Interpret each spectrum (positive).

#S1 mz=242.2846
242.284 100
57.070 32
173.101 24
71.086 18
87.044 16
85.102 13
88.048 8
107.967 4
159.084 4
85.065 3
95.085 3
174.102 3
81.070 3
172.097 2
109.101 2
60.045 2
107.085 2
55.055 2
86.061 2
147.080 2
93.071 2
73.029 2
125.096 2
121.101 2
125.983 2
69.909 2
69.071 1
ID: Composition C16H36N+; not identified further. Likely class: Organonitrogen compounds. Estimated probability 0.94. RT = 265 s.
Peaks:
55.055: C4H7+
57.070: C4H9+
69.071: C5H9+
71.086: C5H11+
85.102: C6H13+
242.284: C16H36N+ (precursor)

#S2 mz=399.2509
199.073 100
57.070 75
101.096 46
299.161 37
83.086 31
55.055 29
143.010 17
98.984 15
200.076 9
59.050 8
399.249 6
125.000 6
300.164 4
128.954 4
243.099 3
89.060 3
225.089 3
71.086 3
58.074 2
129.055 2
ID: [M+H]+ of C18H39O7P: Tri(butoxyethyl)phosphate, CCCCOCCOP(=O)(OCCOCCCC)OCCOCCCC. Likely class: Organic phosphoric acids and derivatives. Estimated probability 0.97. RT = 255 s.
Peaks:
55.055: C4H7+
57.070: C4H9+ (piece *CCCC)
59.050: C3H7O+
83.086: C6H11+
98.984: H4O4P+
101.096: C6H13O+ (piece *CCOCCCC)
125.000: C2H6O4P+
143.010: C2H8O5P+
199.073: C6H16O5P+
299.161: C12H28O6P+ (piece *OP(=O)(OCCOCCCC)OCCOCCCC)
399.249: C18H40O7P+ (precursor)
Ranked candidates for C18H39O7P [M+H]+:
Tri(butoxyethyl)phosphate, CCCCOCCOP(=O)(OCCOCCCC)OCCOCCCC: 97%
not listed: 3%

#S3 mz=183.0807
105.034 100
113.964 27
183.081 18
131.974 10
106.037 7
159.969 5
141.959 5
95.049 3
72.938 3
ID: [M+H]+ of C13H10O: Benzophenone, O=C(c1ccccc1)c1ccccc1. Likely class: Benzene and substituted derivatives. Estimated probability 0.95. RT = 223 s.
Peaks:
105.034: C7H5O+ benzoyl
183.081: C13H11O+ (precursor)
Ranked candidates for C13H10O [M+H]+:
Benzophenone, O=C(c1ccccc1)c1ccccc1: 95%
not listed: 5%

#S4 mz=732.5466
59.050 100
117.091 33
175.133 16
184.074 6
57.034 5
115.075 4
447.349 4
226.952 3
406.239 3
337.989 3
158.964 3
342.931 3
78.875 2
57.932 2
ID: [M+NH4]+ of C36H74O13: PPG (12), CC(O)COC(C)COC(C)COC(C)COC(C)COC(C)COC(C)COC(C)COC(C)COC(C)COC(C)COC(C)CO. Likely class: Organooxygen compounds. Estimated probability 0.94. RT = 233 s.
Peaks:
57.034: C3H5O+
59.050: C3H7O+
115.075: C6H11O2+
117.091: C6H13O2+
175.133: C9H19O3+
Ranked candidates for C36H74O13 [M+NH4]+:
PPG (12), CC(O)COC(C)COC(C)COC(C)COC(C)COC(C)COC(C)COC(C)COC(C)COC(C)COC(C)COC(C)CO: 94%
not listed: 6%

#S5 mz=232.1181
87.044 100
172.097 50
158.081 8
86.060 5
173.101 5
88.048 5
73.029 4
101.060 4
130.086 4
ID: Likely formula C10H17NO5 ([M+H]+, ion C10H18NO5+). Likely class: Carboxylic acids and derivatives. Estimated probability 0.98. RT = 259 s.
Peaks:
86.060: C4H8NO+
87.044: C4H7O2+
158.081: C7H12NO3+ loss of C3H6O2
172.097: C8H14NO3+ loss of C2H4O2
Ranked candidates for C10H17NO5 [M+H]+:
2-[acetyl(2-acetyloxyethyl)amino]ethyl acetate, CC(=O)OCCN(CCOC(C)=O)C(C)=O: 32%
not listed: 68%

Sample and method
Acquired on: Q Exactive
Study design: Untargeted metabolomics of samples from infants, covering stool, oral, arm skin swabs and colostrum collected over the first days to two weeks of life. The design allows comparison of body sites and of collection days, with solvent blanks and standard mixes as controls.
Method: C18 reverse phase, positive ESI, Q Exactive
Run type: blank
Repository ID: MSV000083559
